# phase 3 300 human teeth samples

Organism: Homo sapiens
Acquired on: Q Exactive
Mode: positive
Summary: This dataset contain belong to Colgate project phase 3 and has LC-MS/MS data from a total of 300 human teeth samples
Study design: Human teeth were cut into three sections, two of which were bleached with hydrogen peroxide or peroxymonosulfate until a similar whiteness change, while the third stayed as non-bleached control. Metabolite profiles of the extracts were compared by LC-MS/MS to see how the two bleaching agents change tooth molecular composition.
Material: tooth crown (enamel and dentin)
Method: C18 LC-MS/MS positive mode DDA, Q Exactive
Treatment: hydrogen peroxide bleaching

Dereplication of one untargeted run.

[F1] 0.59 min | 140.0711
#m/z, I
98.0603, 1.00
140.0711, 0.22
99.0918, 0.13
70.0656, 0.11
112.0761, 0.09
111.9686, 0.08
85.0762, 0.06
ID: The ion is C7H10NO2+. Confidence 0.98.
Candidates for C7H9NO2 [M+H]+, with the chance of each: CC(=O)c1oc(C)nc1C (20%) | none of these (80%)
Assigned peaks: 70.0656 C4H8N+ | 98.0603 C5H8NO+ | 112.0761 C6H10NO+ | 140.0711 precursor

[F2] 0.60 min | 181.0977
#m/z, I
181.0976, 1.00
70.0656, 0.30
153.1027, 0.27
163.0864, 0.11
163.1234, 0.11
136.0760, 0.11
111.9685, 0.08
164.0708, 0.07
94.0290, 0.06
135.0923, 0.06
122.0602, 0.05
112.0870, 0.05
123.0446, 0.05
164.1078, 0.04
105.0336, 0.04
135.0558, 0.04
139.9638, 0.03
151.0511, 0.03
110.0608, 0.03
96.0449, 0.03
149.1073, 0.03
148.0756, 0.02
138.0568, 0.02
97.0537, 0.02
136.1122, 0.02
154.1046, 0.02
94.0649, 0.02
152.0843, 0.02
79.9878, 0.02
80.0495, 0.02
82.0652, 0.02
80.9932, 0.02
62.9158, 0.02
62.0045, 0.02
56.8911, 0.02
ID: The ion is C9H13N2O2+. Possibly formed in the source. Confidence 0.99.
Assigned peaks: 70.0656 C4H8N+ | 80.0495 C5H6N+ | 82.0652 C5H8N+ | 94.0290 C5H4NO+ | 94.0649 C6H8N+ | 96.0449 C5H6NO+ | 105.0336 C7H5O+ | 110.0608 C6H8NO+ | 122.0602 C7H8NO+ | 123.0446 C7H7O2+ | 135.0558 C7H7N2O+ | 135.0923 C8H11N2+ | 136.0760 C8H10NO+ | 151.0511 C7H7N2O2+ | 153.1027 C8H13N2O+ | 163.0864 C9H11N2O+ | 164.0708 C9H10NO2+ | 181.0976 precursor

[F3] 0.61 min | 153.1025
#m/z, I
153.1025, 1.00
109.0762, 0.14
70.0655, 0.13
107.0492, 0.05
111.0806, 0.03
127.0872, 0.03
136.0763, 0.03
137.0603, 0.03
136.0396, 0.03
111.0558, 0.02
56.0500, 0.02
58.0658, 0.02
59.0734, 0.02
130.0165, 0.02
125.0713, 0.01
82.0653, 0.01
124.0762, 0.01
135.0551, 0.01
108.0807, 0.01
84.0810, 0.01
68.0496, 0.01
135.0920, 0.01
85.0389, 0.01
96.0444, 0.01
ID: The ion is C8H13N2O+. Confidence 0.99.
Assigned peaks: 56.0500 C3H6N+ | 58.0658 C3H8N+ | 68.0496 C4H6N+ | 70.0655 C4H8N+ | 82.0653 C5H8N+ | 84.0810 C5H10N+ | 85.0389 C3H5N2O+ | 96.0444 C5H6NO+ | 107.0492 C7H7O+ | 108.0807 C7H10N+ | 109.0762 C6H9N2+ | 111.0558 C5H7N2O+ | 124.0762 C7H10NO+ | 125.0713 C6H9N2O+ | 127.0872 C6H11N2O+ | 135.0920 C8H11N2+ | 136.0763 C8H10NO+ | 153.1025 precursor

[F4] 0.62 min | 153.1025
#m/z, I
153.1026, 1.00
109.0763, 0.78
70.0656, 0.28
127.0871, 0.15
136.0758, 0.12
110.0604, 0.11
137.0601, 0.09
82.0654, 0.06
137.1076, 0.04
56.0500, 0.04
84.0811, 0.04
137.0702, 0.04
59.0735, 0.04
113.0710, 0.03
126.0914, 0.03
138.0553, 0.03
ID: The ion is C8H13N2O+. Confidence 0.99.
Assigned peaks: 56.0500 C3H6N+ | 70.0656 C4H8N+ | 82.0654 C5H8N+ | 84.0811 C5H10N+ | 109.0763 C6H9N2+ | 110.0604 C6H8NO+ | 113.0710 C5H9N2O+ | 126.0914 C7H12NO+ | 127.0871 C6H11N2O+ | 136.0758 C8H10NO+ | 153.1026 precursor

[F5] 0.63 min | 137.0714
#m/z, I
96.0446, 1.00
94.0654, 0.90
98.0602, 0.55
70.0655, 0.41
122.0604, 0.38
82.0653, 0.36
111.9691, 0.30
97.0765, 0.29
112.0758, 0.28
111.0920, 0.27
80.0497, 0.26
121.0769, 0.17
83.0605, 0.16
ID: The ion is C7H9N2O+. Confidence 0.93.
Assigned peaks: 70.0655 C4H8N+ | 80.0497 C5H6N+ | 82.0653 C5H8N+ | 83.0605 C4H7N2+ | 94.0654 C6H8N+ | 96.0446 C5H6NO+ | 98.0602 C5H8NO+
